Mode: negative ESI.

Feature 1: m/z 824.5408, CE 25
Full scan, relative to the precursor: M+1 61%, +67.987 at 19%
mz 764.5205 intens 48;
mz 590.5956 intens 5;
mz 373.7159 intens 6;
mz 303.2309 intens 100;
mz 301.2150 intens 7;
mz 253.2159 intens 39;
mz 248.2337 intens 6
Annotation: PC 16:1_20:4, C44H78NO8P, [M+HCOO]-; phosphatidylcholine by its class-specific fragments. Retention 8.1 min.
Peak assignments: 253.2159 C16H29O2-; 301.2150 C20H29O2-; 303.2309 C20H31O2-

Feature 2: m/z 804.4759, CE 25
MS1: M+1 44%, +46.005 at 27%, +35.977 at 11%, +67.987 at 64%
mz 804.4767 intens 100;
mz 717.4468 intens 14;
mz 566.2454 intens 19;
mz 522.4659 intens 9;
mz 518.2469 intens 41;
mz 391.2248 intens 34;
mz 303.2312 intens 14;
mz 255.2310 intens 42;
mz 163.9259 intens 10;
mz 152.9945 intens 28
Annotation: Lipid PS 36:4 (C42H74NO10P, [M+Na-2H]-); chains and positions are not fixed. This ion alone may not settle the call. Retention 8.2 min.
Peak assignments: 255.2310 C16H31O2-; 303.2312 C20H31O2-; 391.2248 C26H31O3-; 566.2454 C26H42NNaO9P-; 717.4468 C41H66O8P- loss of CH6NNaO2; 804.4767 C42H72NNaO10P- (precursor)

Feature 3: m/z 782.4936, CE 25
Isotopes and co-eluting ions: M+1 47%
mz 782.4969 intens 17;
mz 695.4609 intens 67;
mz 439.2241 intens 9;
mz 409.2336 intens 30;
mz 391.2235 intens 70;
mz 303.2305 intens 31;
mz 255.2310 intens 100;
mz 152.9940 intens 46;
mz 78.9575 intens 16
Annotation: [M-H]- of PS 16:0_20:4, C42H74NO10P (rule-based lipid annotation). Double-bond positions are not determined. Retention 8.2 min.
Peak assignments: 78.9575 O3P-; 152.9940 C3H6O5P-; 255.2310 C16H31O2-; 303.2305 C20H31O2-; 409.2336 C19H38O7P-; 695.4609 C39H68O8P- loss of C3H5NO2; 782.4969 C42H73NO10P- (precursor)

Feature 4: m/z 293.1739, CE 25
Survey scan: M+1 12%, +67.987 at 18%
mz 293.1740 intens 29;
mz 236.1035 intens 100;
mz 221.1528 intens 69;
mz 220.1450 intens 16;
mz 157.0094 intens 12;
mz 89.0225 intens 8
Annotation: C17H25O4-; most likely C17H26O4 as [M-H]-. No structure assigned. Retention 8.2 min.
Peak assignments: 220.1450 C14H20O2-•; 221.1528 C14H21O2- loss of C3H4O2; 236.1035 C13H16O4-•; 293.1740 C17H25O4- (precursor)
Ranked candidates for C17H26O4 [M-H]-: CC(C)(C)C1=CC(O)(CCC(=O)O)C=C(C(C)(C)C)C1=O 0.37; CCOC(=O)C1=CC(O)(C(C)(C)C)C(=O)C(C(C)(C)C)=C1 0.04; (3,5-ditert-butyl-4-hydroxyphenyl) 3-hydroxypropanoate, CC(C)(C)c1cc(OC(=O)CCO)cc(C(C)(C)C)c1O 0.04; other 0.55

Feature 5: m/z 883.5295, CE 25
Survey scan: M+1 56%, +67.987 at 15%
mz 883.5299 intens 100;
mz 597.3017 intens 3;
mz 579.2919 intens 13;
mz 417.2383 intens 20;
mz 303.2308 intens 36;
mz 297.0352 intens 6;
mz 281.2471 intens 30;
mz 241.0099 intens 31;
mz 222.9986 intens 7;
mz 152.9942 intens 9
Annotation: Fragments are those of a phosphatidylinositol. Mass fits PI 18:1_20:4, C47H81O13P, as [M-H]-. Chain lengths come from the fragments; sn-positions and double-bond positions are open. Retention 8.2 min.
Peak assignments: 152.9942 C3H6O5P-; 222.9986 C6H8O7P-; 241.0099 C6H10O8P-; 281.2471 C18H33O2-; 297.0352 C9H14O9P-; 303.2308 C20H31O2-; 417.2383 C21H38O6P-; 597.3017 C27H50O12P-; 883.5299 C47H80O13P- (precursor)

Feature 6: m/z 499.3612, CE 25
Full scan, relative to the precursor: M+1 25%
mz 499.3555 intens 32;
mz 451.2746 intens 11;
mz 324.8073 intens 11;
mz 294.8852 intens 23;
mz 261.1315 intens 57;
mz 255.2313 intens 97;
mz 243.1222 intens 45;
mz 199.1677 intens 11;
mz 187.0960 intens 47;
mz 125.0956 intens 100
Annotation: The ion is C28H51O7-. Class: Glycerolipids. Retention 8.2 min.
Peak assignments: 125.0956 C8H13O-; 187.0960 C9H15O4-; 243.1222 C12H19O5-; 255.2313 C16H31O2-; 261.1315 C12H21O6-; 499.3555 C28H51O7- (precursor)

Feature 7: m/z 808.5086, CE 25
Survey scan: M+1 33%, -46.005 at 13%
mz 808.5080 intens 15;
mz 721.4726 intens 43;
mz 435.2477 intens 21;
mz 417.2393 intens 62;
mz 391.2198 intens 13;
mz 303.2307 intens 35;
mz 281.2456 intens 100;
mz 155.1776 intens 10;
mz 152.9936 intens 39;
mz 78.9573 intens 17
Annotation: Head-group and chain ions give phosphatidylserine: PS 18:1_20:4, C44H76NO10P, [M-H]-. Retention 8.3 min.
Peak assignments: 281.2456 C18H33O2-; 303.2307 C20H31O2-; 417.2393 C28H33O3-; 435.2477 C21H40O7P-; 808.5080 C44H75NO10P- (precursor)

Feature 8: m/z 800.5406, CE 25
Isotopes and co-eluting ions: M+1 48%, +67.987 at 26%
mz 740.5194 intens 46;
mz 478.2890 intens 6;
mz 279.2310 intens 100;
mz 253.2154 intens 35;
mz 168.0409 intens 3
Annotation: Fragments are those of a phosphatidylcholine. Mass fits PC 16:1_18:2, C42H78NO8P, as [M+HCOO]-. Retention 8.3 min.
Peak assignments: 253.2154 C16H29O2-; 279.2310 C18H31O2-; 478.2890 C23H45NO7P-; 740.5194 C41H75NO8P- loss of C2H4O2

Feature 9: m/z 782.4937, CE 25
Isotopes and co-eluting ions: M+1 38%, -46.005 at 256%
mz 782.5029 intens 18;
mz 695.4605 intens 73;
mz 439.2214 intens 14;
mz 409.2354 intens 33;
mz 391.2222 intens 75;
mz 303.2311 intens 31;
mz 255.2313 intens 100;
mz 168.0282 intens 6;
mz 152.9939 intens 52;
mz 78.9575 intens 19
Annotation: [M-H]- of PS 16:0_20:4, C42H74NO10P (rule-based lipid annotation). Retention 8.3 min.
Peak assignments: 78.9575 O3P-; 152.9939 C3H6O5P-; 168.0282 C7H6NO4-; 255.2313 C16H31O2-; 303.2311 C20H31O2-; 391.2222 C19H36O6P-; 409.2354 C26H33O4-; 439.2214 C23H36O6P-; 695.4605 C39H68O8P- loss of C3H5NO2

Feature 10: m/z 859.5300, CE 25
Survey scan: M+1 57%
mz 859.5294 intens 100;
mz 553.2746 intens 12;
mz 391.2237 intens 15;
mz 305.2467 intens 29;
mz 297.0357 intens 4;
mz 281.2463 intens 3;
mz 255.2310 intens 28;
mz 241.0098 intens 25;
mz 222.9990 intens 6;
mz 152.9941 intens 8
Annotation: Lipid: PI 16:0_20:3 (C45H81O13P, [M-H]-). Retention 8.3 min.
Peak assignments: 152.9941 C3H6O5P-; 222.9990 C6H8O7P-; 241.0098 C6H10O8P-; 255.2310 C16H31O2-; 281.2463 C18H33O2-; 297.0357 C9H14O9P-; 305.2467 C20H33O2-; 553.2746 C25H46O11P-; 859.5294 C45H80O13P- (precursor)

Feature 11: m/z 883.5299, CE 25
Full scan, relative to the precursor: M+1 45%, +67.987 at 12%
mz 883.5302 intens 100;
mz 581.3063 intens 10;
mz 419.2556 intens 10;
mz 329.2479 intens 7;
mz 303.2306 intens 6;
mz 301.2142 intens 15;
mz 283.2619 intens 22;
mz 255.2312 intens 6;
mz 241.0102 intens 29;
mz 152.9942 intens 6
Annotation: PI 38:5, C47H81O13P, [M-H]-; phosphatidylinositol by its class-specific fragments. Sum composition; the individual chains are not resolved. Retention 8.3 min.
Peak assignments: 152.9942 C3H6O5P-; 241.0102 C6H10O8P-; 255.2312 C16H31O2-; 283.2619 C18H35O2-; 301.2142 C20H29O2-; 303.2306 C20H31O2-; 419.2556 C28H35O3-; 581.3063 C27H50O11P-; 883.5302 C47H80O13P- (precursor)

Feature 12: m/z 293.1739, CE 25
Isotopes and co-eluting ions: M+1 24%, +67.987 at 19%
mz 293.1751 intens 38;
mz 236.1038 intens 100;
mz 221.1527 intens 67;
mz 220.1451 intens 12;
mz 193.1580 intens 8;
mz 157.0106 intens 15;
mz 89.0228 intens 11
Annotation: C17H25O4-; most likely C17H26O4 as [M-H]-. No structure assigned. Retention 8.3 min.
Peak assignments: 89.0228 C3H5O3-; 193.1580 C13H21O-; 220.1451 C14H20O2-•; 221.1527 C14H21O2- loss of C3H4O2; 236.1038 C13H16O4-•; 293.1751 C17H25O4- (precursor)
Ranked candidates for C17H26O4 [M-H]-: CC(C)(C)C1=CC(O)(CCC(=O)O)C=C(C(C)(C)C)C1=O 0.36; CCOC(=O)C1=CC(O)(C(C)(C)C)C(=O)C(C(C)(C)C)=C1 0.04; (3,5-ditert-butyl-4-hydroxyphenyl) 3-hydroxypropanoate, CC(C)(C)c1cc(OC(=O)CCO)cc(C(C)(C)C)c1O 0.04; other 0.56

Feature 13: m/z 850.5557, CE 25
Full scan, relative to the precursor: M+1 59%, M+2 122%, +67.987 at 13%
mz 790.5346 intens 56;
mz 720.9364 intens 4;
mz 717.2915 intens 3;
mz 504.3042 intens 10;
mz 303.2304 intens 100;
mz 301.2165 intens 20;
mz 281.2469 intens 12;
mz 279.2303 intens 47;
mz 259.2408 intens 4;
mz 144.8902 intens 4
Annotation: Fragments are those of a phosphatidylcholine. Mass fits PC 18:2_20:4, C46H80NO8P, as [M+HCOO]-. Retention 8.3 min.
Peak assignments: 259.2408 C19H31-; 279.2303 C18H31O2-; 281.2469 C18H33O2-; 303.2304 C20H31O2-; 504.3042 C25H47NO7P-; 790.5346 C45H77NO8P- loss of C2H4O2

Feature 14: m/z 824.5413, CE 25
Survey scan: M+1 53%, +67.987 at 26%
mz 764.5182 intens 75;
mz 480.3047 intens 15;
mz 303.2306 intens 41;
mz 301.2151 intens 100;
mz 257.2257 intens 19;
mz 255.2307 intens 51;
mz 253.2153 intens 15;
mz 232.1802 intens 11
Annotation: Level 3: PC 16:0_20:5 | C44H78NO8P | [M+HCOO]-. Retention 8.4 min.
Peak assignments: 253.2153 C16H29O2-; 255.2307 C16H31O2-; 257.2257 C19H29-; 301.2151 C20H29O2-; 303.2306 C20H31O2-; 480.3047 C23H47NO7P-; 764.5182 C43H75NO8P- loss of C2H4O2

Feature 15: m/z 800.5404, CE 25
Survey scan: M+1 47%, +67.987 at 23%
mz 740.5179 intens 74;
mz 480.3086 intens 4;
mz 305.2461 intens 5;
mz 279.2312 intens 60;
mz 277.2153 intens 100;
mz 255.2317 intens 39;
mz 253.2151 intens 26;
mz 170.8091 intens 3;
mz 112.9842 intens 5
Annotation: Lipid: PC 34:3 (C42H78NO8P, [M+HCOO]-). Only the total of carbons and double bonds is known. Retention 8.4 min.
Peak assignments: 253.2151 C16H29O2-; 255.2317 C16H31O2-; 277.2153 C18H29O2-; 279.2312 C18H31O2-; 305.2461 C20H33O2-; 740.5179 C41H75NO8P- loss of C2H4O2

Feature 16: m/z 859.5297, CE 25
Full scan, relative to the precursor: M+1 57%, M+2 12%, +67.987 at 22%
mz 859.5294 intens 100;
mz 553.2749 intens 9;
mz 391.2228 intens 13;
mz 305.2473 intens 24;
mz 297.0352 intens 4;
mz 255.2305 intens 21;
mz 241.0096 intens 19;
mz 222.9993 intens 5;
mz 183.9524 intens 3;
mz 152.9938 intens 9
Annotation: [M-H]- of PI 16:0_20:3, C45H81O13P (rule-based lipid annotation). Chain lengths come from the fragments; sn-positions and double-bond positions are open. Retention 8.4 min.
Peak assignments: 152.9938 C3H6O5P-; 222.9993 C6H8O7P-; 241.0096 C6H10O8P-; 255.2305 C16H31O2-; 297.0352 C9H14O9P-; 391.2228 C19H36O6P-; 553.2749 C25H46O11P-; 859.5294 C45H80O13P- (precursor)

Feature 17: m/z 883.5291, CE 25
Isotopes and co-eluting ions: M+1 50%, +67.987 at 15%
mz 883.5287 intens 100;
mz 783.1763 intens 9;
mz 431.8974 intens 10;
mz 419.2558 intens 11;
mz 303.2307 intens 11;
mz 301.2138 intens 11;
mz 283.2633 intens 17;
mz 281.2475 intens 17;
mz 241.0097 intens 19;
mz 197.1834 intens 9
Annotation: PI 38:5, C47H81O13P, [M-H]-; phosphatidylinositol by its class-specific fragments. Sum composition; the individual chains are not resolved. Retention 8.4 min.
Peak assignments: 241.0097 C6H10O8P-; 303.2307 C20H31O2-; 419.2558 C28H35O3-; 883.5287 C47H80O13P- (precursor)

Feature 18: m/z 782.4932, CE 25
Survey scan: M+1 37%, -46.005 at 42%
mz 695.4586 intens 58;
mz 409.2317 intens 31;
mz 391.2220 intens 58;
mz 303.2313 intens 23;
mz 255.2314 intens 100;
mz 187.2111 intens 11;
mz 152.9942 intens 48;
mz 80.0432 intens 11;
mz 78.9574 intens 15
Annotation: [M-H]- of PS 16:0_20:4, C42H74NO10P (rule-based lipid annotation). Double-bond positions are not determined. Retention 8.4 min.
Peak assignments: 152.9942 C3H6O5P-; 255.2314 C16H31O2-; 303.2313 C20H31O2-; 391.2220 C19H36O6P-; 409.2317 C19H38O7P-; 695.4586 C39H68O8P- loss of C3H5NO2

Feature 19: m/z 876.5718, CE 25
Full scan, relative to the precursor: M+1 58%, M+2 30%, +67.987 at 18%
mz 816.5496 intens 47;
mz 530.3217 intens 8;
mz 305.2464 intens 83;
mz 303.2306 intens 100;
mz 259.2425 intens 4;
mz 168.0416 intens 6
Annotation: Head-group and chain ions give phosphatidylcholine: PC 20:3_20:4, C48H82NO8P, [M+HCOO]-. Chain lengths come from the fragments; sn-positions and double-bond positions are open. Retention 8.4 min.
Peak assignments: 168.0416 C4H11NO4P-; 303.2306 C20H31O2-; 305.2464 C20H33O2-; 530.3217 C27H49NO7P-; 816.5496 C47H79NO8P- loss of C2H4O2

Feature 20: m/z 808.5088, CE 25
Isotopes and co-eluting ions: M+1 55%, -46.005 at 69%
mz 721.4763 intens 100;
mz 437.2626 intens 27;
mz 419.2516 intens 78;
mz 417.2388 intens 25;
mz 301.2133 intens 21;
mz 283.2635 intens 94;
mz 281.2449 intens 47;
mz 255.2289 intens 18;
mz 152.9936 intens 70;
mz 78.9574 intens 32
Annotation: Level 3: PS 38:5 | C44H76NO10P | [M-H]-. Retention 8.4 min.
Peak assignments: 152.9936 C3H6O5P-; 417.2388 C21H38O6P-; 437.2626 C21H42O7P-; 721.4763 C41H70O8P- loss of C3H5NO2

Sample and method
Species: Mus musculus
Mass spectrometer: Thermo Q Exactive Plus Orbitrap
Sample: treatment: high-fat diet; material: liver; time: 16 weeks; method: negative mode, reversed phase C18; genotype: LBP overexpression knock-in (LBP KI/KI); chromatography: Reversed phase; ACQUITY UPLC CSH C18 (100 x 2.1mm,1.7um)
Dataset: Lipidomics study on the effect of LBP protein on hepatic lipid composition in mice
